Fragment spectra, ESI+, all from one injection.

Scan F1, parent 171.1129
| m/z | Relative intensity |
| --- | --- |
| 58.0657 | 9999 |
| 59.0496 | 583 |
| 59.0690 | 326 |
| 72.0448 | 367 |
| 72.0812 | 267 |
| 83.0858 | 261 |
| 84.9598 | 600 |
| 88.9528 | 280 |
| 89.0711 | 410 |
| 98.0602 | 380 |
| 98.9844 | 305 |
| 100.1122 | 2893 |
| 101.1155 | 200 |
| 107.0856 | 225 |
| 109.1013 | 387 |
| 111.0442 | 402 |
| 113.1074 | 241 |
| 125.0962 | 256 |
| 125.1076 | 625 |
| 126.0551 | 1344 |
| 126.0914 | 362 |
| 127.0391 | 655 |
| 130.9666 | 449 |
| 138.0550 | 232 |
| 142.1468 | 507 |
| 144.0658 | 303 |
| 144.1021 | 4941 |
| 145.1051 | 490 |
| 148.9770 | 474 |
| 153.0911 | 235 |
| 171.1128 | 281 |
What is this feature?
Ion formula C8H15N2O2+; adduct and structure open. Estimated probability 0.99. Retention 61 s.
Annotated peaks: m/z 171.1128 precursor; m/z 144.1021 C7H14NO2+; m/z 126.0551 C6H8NO2+; m/z 125.1076 C7H13N2+; m/z 111.0442 C6H7O2+; m/z 100.1122 C6H14N+; m/z 89.0711 C3H9N2O+; m/z 59.0496 C3H7O+; m/z 58.0657 C3H8N+

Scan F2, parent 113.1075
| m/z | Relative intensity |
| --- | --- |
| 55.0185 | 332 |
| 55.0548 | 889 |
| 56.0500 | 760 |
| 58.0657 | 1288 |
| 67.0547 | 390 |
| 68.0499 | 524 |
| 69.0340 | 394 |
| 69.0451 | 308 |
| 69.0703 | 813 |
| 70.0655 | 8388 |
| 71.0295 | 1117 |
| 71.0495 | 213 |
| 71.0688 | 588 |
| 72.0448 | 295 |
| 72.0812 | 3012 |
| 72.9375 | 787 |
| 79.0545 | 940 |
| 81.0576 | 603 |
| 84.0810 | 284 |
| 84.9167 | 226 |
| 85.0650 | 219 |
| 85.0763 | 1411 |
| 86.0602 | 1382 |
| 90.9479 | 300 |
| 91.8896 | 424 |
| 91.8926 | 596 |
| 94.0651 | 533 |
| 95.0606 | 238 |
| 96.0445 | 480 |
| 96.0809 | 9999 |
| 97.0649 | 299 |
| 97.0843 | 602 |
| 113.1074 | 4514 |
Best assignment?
Ion formula C6H13N2+; adduct and structure open. Estimated probability 1.00. Retention 175 s.
Annotated peaks: m/z 113.1074 precursor; m/z 96.0809 C6H10N+; m/z 85.0763 C4H9N2+; m/z 72.0812 C4H10N+; m/z 70.0655 C4H8N+; m/z 69.0703 C5H9+; m/z 68.0499 C4H6N+; m/z 58.0657 C3H8N+; m/z 56.0500 C3H6N+; m/z 55.0548 C4H7+

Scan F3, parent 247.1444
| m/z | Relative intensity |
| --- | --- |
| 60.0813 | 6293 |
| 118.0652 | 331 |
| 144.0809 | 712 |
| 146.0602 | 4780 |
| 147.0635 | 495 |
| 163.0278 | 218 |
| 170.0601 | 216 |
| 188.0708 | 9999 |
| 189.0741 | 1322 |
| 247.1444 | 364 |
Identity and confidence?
C14H18N2O2, seen as [M+H]+. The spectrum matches Hypaphorine, C[N+](C)(C)C(Cc1c[nH]c2ccccc12)C(=O)[O-] (MSI level 2). Class: Organic acids and derivatives / Carboxylic acids and derivatives. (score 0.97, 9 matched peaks). Retention 75 s.
Annotated peaks: m/z 247.1444 precursor; m/z 188.0708 C11H10NO2+; m/z 170.0601 C11H8NO+; m/z 146.0602 C9H8NO+; m/z 144.0809 C10H10N+; m/z 118.0652 C8H8N+ from *c1c[nH]c2ccccc12; m/z 60.0813 C3H10N+ protonated trimethylamine

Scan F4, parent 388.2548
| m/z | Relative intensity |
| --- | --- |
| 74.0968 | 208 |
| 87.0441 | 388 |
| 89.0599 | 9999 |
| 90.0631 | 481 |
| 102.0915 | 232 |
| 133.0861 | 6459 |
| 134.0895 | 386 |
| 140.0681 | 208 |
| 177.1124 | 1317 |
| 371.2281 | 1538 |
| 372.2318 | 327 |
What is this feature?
Octaethylene glycol, OCCOCCOCCOCCOCCOCCOCCOCCO or a close isomer (C16H34O9, [M+NH4]+). Likely class: Organooxygen compounds. Estimated probability 0.91. Retention 82 s.
Candidates for C16H34O9 [M+NH4]+, with the chance of each: Octaethylene glycol, OCCOCCOCCOCCOCCOCCOCCOCCO (45%); other (55%)
Annotated peaks: m/z 371.2281 C16H35O9+; m/z 177.1124 C8H17O4+; m/z 133.0861 C6H13O3+; m/z 89.0599 C4H9O2+

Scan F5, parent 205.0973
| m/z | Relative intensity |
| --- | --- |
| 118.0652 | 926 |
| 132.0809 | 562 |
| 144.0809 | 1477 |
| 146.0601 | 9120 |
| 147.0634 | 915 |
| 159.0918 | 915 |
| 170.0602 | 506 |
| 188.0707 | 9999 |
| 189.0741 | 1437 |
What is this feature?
[M+H]+, C11H12N2O2, NC(Cc1c[nH]c2ccccc12)C(=O)O, Tryptophan [level 2] The isomer O=C(O)CNCc1c[nH]c2ccccc12 fits about as well. Class: Organoheterocyclic compounds / Indoles and derivatives. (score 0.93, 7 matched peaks). Retention 60 s.
Annotated peaks: m/z 188.0707 C11H10NO2+; m/z 170.0602 C11H8NO+; m/z 159.0918 C10H11N2+; m/z 146.0601 C9H8NO+; m/z 144.0809 C10H10N+; m/z 132.0809 C9H10N+; m/z 118.0652 C8H8N+

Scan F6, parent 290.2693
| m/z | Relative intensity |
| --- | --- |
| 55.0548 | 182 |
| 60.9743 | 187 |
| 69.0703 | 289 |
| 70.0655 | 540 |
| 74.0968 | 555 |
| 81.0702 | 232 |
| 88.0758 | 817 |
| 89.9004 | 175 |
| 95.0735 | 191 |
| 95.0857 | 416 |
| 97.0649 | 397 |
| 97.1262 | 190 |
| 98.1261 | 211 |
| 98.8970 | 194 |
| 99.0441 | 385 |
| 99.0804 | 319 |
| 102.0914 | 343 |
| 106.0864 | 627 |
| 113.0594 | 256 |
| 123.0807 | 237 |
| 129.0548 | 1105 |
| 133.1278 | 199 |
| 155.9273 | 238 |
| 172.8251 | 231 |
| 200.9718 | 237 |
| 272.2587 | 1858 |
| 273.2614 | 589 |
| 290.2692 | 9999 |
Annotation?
Ion formula C16H36NO3+; adduct and structure open. Estimated probability 0.98. Retention 177 s.
Annotated peaks: m/z 290.2692 precursor; m/z 272.2587 C16H34NO2+; m/z 123.0807 C8H11O+; m/z 113.0594 C6H9O2+; m/z 99.0804 C6H11O+; m/z 99.0441 C5H7O2+; m/z 97.0649 C6H9O+; m/z 95.0857 C7H11+; m/z 81.0702 C6H9+; m/z 69.0703 C5H9+; m/z 55.0548 C4H7+

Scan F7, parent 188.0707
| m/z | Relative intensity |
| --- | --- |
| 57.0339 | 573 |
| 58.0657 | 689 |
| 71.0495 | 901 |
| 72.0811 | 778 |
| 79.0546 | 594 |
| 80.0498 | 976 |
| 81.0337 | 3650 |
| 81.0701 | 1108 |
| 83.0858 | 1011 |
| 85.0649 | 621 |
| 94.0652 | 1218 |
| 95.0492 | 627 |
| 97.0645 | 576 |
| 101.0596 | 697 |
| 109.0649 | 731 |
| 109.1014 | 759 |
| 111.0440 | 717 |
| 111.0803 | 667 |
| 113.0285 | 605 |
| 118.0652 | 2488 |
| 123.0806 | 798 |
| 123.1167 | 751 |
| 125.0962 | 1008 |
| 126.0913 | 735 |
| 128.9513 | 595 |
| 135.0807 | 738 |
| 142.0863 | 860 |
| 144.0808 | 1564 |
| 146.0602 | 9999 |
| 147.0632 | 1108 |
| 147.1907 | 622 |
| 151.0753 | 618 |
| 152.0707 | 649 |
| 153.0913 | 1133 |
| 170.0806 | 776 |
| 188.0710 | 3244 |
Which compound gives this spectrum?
Ion formula C11H10NO2+; adduct and structure open. Estimated probability 0.99. Retention 58 s.
Annotated peaks: m/z 188.0710 precursor; m/z 146.0602 C9H8NO+; m/z 144.0808 C10H10N+; m/z 118.0652 C8H8N+; m/z 111.0440 C6H7O2+; m/z 95.0492 C6H7O+; m/z 81.0337 C5H5O+; m/z 80.0498 C5H6N+; m/z 79.0546 C6H7+; m/z 57.0339 C3H5O+

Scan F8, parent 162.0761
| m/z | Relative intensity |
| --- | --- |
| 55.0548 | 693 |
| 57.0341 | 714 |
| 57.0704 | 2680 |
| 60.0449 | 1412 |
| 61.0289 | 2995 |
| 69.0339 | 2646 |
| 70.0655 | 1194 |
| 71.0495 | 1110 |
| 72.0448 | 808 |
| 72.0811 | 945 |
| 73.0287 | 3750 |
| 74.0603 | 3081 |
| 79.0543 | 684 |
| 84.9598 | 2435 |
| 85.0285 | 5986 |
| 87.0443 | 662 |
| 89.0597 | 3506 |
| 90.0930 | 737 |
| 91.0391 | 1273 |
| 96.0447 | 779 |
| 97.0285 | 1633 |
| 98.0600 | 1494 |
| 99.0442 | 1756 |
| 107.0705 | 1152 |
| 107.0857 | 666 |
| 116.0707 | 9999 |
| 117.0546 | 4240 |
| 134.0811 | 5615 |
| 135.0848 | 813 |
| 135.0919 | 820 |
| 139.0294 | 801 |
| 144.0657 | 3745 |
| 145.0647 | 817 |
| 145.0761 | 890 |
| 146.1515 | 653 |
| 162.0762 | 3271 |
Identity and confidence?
Ion formula C6H12NO4+; adduct and structure open. Estimated probability 1.00. Retention 117 s.
Annotated peaks: m/z 162.0762 precursor; m/z 144.0657 C6H10NO3+; m/z 134.0811 C5H12NO3+; m/z 117.0546 C5H9O3+; m/z 116.0707 C5H10NO2+; m/z 107.0705 C4H11O3+; m/z 99.0442 C5H7O2+; m/z 98.0600 C5H8NO+; m/z 97.0285 C5H5O2+; m/z 96.0447 C5H6NO+; m/z 91.0391 C3H7O3+; m/z 89.0597 C4H9O2+; m/z 87.0443 C4H7O2+; m/z 85.0285 C4H5O2+; m/z 74.0603 C3H8NO+; m/z 73.0287 C3H5O2+; m/z 72.0811 C4H10N+; m/z 72.0448 C3H6NO+; m/z 71.0495 C4H7O+; m/z 70.0655 C4H8N+; m/z 69.0339 C4H5O+; m/z 61.0289 C2H5O2+; m/z 60.0449 C2H6NO+; m/z 57.0704 C4H9+; m/z 57.0341 C3H5O+; m/z 55.0548 C4H7+

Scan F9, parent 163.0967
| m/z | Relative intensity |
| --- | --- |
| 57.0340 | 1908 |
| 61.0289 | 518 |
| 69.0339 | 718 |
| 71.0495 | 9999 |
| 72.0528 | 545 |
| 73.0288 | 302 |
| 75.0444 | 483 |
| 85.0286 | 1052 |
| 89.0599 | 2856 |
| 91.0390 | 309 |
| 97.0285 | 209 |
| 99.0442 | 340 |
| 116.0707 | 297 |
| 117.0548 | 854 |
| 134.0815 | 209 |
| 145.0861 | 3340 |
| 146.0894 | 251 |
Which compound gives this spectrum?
Ion formula C7H15O4+; adduct and structure open. Estimated probability 1.00. Retention 75 s.
Annotated peaks: m/z 145.0861 C7H13O3+; m/z 117.0548 C5H9O3+; m/z 89.0599 C4H9O2+; m/z 85.0286 C4H5O2+; m/z 75.0444 C3H7O2+; m/z 71.0495 C4H7O+; m/z 69.0339 C4H5O+; m/z 61.0289 C2H5O2+; m/z 57.0340 C3H5O+

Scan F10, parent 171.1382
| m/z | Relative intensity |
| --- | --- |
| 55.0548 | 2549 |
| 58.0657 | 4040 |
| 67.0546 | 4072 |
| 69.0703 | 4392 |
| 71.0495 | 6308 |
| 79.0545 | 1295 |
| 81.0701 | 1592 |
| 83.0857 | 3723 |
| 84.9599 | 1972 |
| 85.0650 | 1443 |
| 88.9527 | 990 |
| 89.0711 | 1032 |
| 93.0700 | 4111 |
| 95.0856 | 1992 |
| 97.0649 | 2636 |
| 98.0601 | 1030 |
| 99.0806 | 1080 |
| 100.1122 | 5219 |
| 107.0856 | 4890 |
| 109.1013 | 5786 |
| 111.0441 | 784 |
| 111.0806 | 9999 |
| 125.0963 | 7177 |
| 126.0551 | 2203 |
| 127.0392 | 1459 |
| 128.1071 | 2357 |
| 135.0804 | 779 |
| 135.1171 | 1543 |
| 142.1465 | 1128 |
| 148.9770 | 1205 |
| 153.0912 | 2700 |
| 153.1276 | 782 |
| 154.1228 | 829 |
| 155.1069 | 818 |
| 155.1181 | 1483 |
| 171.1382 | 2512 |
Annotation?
Ion formula C10H19O2+; adduct and structure open. Estimated probability 1.00. Retention 83 s.
Annotated peaks: m/z 171.1382 precursor; m/z 155.1069 C9H15O2+; m/z 153.1276 C10H17O+; m/z 135.1171 C10H15+; m/z 125.0963 C8H13O+; m/z 111.0806 C7H11O+; m/z 109.1013 C8H13+; m/z 107.0856 C8H11+; m/z 99.0806 C6H11O+; m/z 97.0649 C6H9O+; m/z 95.0856 C7H11+; m/z 93.0700 C7H9+; m/z 85.0650 C5H9O+; m/z 83.0857 C6H11+; m/z 81.0701 C6H9+; m/z 79.0545 C6H7+; m/z 71.0495 C4H7O+; m/z 69.0703 C5H9+; m/z 67.0546 C5H7+; m/z 55.0548 C4H7+

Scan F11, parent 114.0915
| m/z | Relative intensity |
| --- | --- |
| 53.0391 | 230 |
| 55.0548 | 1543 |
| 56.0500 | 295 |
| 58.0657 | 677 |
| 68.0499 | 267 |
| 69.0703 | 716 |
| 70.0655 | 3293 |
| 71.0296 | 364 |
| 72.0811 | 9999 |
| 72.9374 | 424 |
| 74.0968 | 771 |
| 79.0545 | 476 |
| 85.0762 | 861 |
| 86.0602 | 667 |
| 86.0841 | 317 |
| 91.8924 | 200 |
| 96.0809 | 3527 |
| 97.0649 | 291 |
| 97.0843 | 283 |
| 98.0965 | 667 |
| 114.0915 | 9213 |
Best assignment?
Ion C6H12NO+, likely [M+H]+ of C6H11NO; structure open. Estimated probability 0.88. Retention 167 s.
Candidates for C6H11NO [M+H]+, with the chance of each: 3-iminohexan-2-one, CCCC(=N)C(C)=O (8%); 2-Acetylpyrrolidine, CC(=O)C1CCCN1 (5%); 5-iminohexan-2-one, CC(=N)CCC(C)=O (3%); other (84%)
Annotated peaks: m/z 114.0915 precursor; m/z 96.0809 C6H10N+; m/z 86.0602 C4H8NO+; m/z 79.0545 C6H7+; m/z 72.0811 C4H10N+; m/z 70.0655 C4H8N+; m/z 69.0703 C5H9+; m/z 58.0657 C3H8N+; m/z 55.0548 C4H7+

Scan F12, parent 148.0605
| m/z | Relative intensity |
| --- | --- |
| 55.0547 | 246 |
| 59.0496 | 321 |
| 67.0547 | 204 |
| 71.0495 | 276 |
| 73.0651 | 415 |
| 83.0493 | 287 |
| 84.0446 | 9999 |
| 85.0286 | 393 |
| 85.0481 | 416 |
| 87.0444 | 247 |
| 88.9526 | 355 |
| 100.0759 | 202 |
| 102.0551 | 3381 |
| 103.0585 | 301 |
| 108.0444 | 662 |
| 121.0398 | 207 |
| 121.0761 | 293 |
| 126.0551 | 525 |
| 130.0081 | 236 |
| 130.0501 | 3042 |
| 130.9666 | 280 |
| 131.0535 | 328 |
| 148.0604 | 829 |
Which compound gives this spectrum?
Best structure, with high confidence: glutamic acid, NC(CCC(=O)O)C(=O)O (C5H9NO4, [M+H]+). Likely class: Carboxylic acids and derivatives. Estimated probability 0.92. Retention 73 s.
Candidates for C5H9NO4 [M+H]+, with the chance of each: glutamic acid, NC(CCC(=O)O)C(=O)O (92%); other (8%)
Annotated peaks: m/z 148.0604 precursor; m/z 130.0501 C5H8NO3+; m/z 102.0551 C4H8NO2+; m/z 84.0446 C4H6NO+; m/z 73.0651 C4H9O+

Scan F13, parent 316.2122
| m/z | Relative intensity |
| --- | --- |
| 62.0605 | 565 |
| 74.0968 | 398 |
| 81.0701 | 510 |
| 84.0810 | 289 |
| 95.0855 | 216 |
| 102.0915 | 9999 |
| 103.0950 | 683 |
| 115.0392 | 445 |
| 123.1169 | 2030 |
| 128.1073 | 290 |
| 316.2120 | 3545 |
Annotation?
Ion C16H30NO5+, likely [M+H]+ of C16H29NO5; structure open. Likely class: Fatty Acyls. Estimated probability 0.91. Retention 81 s.
Candidates for C16H29NO5 [M+H]+, with the chance of each: COC(=O)CCC(=O)OCCN1C(C)(C)CC(O)CC1(C)C (11%); CC1(C)CC(OC(=O)CCCC(=O)O)CC(C)(C)N1CCO (in silico) (3%); COC(=O)CCC(=O)OC1CC(C)(C)N(CCO)C(C)(C)C1 (in silico) (3%); other (83%)
Annotated peaks: m/z 316.2120 precursor; m/z 123.1169 C9H15+; m/z 115.0392 C5H7O3+; m/z 102.0915 C5H12NO+; m/z 81.0701 C6H9+; m/z 62.0605 C2H8NO+

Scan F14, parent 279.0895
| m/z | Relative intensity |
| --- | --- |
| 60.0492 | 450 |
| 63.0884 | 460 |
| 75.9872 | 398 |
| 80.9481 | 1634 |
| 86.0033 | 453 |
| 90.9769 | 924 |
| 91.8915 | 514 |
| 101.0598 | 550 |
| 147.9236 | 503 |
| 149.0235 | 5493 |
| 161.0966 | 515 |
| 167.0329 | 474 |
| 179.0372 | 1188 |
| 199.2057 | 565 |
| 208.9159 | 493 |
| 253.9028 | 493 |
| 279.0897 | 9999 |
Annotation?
No confident match or formula. Retention 126 s.

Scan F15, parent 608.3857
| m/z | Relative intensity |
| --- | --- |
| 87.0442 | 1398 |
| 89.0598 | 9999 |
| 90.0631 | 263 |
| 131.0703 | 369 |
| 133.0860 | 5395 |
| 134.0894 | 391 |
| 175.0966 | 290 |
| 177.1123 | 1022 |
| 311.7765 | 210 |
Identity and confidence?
[M+NH4]+ of C26H54O14. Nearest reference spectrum HO-PEG13-OH, OCCOCCOCCOCCOCCOCCOCCOCCOCCOCCOCCOCCOCCO; the fit is partial, so an isomer is as likely. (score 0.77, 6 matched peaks). Retention 149 s.
Annotated peaks: m/z 177.1123 C8H17O4+; m/z 133.0860 C6H13O3+; m/z 89.0598 C4H9O2+; m/z 87.0442 C4H7O2+

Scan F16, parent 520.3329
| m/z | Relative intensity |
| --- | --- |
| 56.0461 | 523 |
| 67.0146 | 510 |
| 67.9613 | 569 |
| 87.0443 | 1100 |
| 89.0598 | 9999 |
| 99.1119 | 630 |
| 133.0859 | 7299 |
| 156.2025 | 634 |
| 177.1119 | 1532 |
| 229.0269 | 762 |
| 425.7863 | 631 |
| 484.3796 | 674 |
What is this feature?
Best structure, with high confidence: undecaethylene glycol, OCCOCCOCCOCCOCCOCCOCCOCCOCCOCCOCCO (C22H46O12, [M+NH4]+). Likely class: Organooxygen compounds. Estimated probability 0.93. Retention 134 s.
Candidates for C22H46O12 [M+NH4]+, with the chance of each: undecaethylene glycol, OCCOCCOCCOCCOCCOCCOCCOCCOCCOCCOCCO (93%); other (7%)
Annotated peaks: m/z 177.1119 C8H17O4+ from *CCOCCOCCOCCO; m/z 133.0859 C6H13O3+ from *CCOCCOCCO; m/z 89.0598 C4H9O2+ from *CCOCCO; m/z 87.0443 C4H7O2+

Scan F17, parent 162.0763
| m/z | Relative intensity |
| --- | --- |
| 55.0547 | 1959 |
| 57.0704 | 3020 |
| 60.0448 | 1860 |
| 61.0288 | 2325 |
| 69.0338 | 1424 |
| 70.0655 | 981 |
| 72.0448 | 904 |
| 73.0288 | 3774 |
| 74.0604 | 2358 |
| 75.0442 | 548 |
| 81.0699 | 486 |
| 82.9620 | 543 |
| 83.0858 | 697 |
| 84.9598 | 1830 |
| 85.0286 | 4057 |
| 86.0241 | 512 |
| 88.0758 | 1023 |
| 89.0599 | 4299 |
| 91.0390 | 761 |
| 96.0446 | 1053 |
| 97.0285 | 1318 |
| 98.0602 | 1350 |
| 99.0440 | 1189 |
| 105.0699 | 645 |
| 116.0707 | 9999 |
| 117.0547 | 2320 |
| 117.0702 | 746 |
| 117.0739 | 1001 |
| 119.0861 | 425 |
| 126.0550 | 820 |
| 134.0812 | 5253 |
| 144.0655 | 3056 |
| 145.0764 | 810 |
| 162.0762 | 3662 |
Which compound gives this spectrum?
Ion formula C6H12NO4+; adduct and structure open. Estimated probability 1.00. Retention 140 s.
Annotated peaks: m/z 162.0762 precursor; m/z 144.0655 C6H10NO3+; m/z 134.0812 C5H12NO3+; m/z 126.0550 C6H8NO2+; m/z 117.0547 C5H9O3+; m/z 116.0707 C5H10NO2+; m/z 99.0440 C5H7O2+; m/z 98.0602 C5H8NO+; m/z 97.0285 C5H5O2+; m/z 96.0446 C5H6NO+; m/z 91.0390 C3H7O3+; m/z 89.0599 C4H9O2+; m/z 88.0758 C4H10NO+; m/z 86.0241 C3H4NO2+; m/z 85.0286 C4H5O2+; m/z 75.0442 C3H7O2+; m/z 74.0604 C3H8NO+; m/z 73.0288 C3H5O2+; m/z 72.0448 C3H6NO+; m/z 70.0655 C4H8N+; m/z 69.0338 C4H5O+; m/z 61.0288 C2H5O2+; m/z 60.0448 C2H6NO+; m/z 57.0704 C4H9+; m/z 55.0547 C4H7+

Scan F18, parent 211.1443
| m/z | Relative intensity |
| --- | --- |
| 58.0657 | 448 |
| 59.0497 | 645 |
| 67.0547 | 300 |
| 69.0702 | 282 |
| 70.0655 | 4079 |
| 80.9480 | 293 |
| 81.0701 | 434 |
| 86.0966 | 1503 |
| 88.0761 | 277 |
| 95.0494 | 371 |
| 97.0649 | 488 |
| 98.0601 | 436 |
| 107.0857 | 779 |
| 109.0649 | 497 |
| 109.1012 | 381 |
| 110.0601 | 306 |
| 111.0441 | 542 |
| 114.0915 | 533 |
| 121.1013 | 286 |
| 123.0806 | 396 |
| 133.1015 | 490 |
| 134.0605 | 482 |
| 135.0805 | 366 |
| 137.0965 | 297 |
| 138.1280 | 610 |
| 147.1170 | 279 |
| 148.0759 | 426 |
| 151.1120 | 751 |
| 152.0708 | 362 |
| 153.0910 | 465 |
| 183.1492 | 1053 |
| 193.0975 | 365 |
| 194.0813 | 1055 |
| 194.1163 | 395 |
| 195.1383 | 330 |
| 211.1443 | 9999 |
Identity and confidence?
Ion formula C11H19N2O2+; adduct and structure open. Likely class: Carboxylic acids and derivatives. Estimated probability 1.00. Retention 84 s.
Annotated peaks: m/z 211.1443 precursor; m/z 183.1492 C10H19N2O+; m/z 153.0910 C9H13O2+; m/z 152.0708 C8H10NO2+; m/z 151.1120 C10H15O+; m/z 148.0759 C9H10NO+; m/z 138.1280 C9H16N+; m/z 137.0965 C9H13O+; m/z 135.0805 C9H11O+; m/z 134.0605 C8H8NO+; m/z 133.1015 C10H13+; m/z 123.0806 C8H11O+; m/z 121.1013 C9H13+; m/z 114.0915 C6H12NO+; m/z 111.0441 C6H7O2+; m/z 110.0601 C6H8NO+; m/z 109.1012 C8H13+; m/z 109.0649 C7H9O+; m/z 107.0857 C8H11+; m/z 98.0601 C5H8NO+; m/z 97.0649 C6H9O+; m/z 95.0494 C6H7O+; m/z 88.0761 C4H10NO+; m/z 86.0966 C5H12N+; m/z 81.0701 C6H9+; m/z 70.0655 C4H8N+; m/z 69.0702 C5H9+; m/z 67.0547 C5H7+; m/z 59.0497 C3H7O+; m/z 58.0657 C3H8N+

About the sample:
Source: Homo sapiens
MS platform: Q Exactive
Material: human milk
